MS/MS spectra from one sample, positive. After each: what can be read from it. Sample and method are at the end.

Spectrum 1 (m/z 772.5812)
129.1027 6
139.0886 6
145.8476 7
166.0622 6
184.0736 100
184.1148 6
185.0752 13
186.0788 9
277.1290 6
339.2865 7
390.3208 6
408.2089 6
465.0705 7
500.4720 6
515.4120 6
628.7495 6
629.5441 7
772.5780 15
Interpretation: Tentative composition C43H83NO8P+. tR 11.6 min.
Assigned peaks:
- m/z 166.0622 C5H13NO3P+
- m/z 339.2865 C21H39O3+
- m/z 390.3208 C21H44NO5+
- m/z 772.5780 C43H83NO8P+ (precursor)

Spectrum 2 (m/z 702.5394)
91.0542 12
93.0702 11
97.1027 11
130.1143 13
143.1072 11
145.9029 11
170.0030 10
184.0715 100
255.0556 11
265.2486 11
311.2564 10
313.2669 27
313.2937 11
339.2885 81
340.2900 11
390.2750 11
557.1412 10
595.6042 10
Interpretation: Ion formula C39H77NO7P+; adduct and structure open. tR 11.6 min.
Assigned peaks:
- m/z 91.0542 C7H7+
- m/z 93.0702 C7H9+
- m/z 143.1072 C8H15O2+
- m/z 184.0715 C5H15NO4P+
- m/z 311.2564 C19H35O3+
- m/z 339.2885 C21H39O3+
- m/z 390.2750 C20H41NO4P+

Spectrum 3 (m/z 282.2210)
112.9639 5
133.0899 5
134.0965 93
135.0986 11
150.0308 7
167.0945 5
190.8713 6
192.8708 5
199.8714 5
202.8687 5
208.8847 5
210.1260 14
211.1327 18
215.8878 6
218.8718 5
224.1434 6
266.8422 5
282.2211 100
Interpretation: Likely formula C20H27N ([M+H]+, ion C20H28N+). Class: Benzene and substituted derivatives. tR 11.5 min.
Assigned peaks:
- m/z 134.0965 C9H12N+ loss of C11H16
- m/z 210.1260 C15H16N+ loss of C5H12
- m/z 224.1434 C16H18N+ loss of C4H10
- m/z 282.2211 C20H28N+ (precursor)
Chance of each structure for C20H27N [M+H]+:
- DBDPA, CC(C)(C)c1ccc(Nc2ccc(C(C)(C)C)cc2)cc1 20%
- N-phenyl-4-(2,4,4-trimethylpentan-2-yl)aniline, CC(C)(C)CC(C)(C)c1ccc(Nc2ccccc2)cc1 4%
- not listed 76%

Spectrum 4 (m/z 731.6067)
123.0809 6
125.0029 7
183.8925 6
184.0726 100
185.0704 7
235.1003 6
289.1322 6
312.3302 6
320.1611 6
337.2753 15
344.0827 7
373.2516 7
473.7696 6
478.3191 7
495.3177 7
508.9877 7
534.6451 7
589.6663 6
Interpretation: [M+H]+ of SM 36:1;O2, C41H83N2O6P (rule-based lipid annotation). tR 10.9 min.
Assigned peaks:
- m/z 123.0809 C8H11O+
- m/z 184.0726 C5H15NO4P+
- m/z 185.0704 C11H9N2O+

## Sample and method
Source: Homo sapiens
MS platform: maXis
This injection: method: aqueous extract, maXis; material: gastrointestinal mucosal biopsy or stool
Data set: Human dataset
Repository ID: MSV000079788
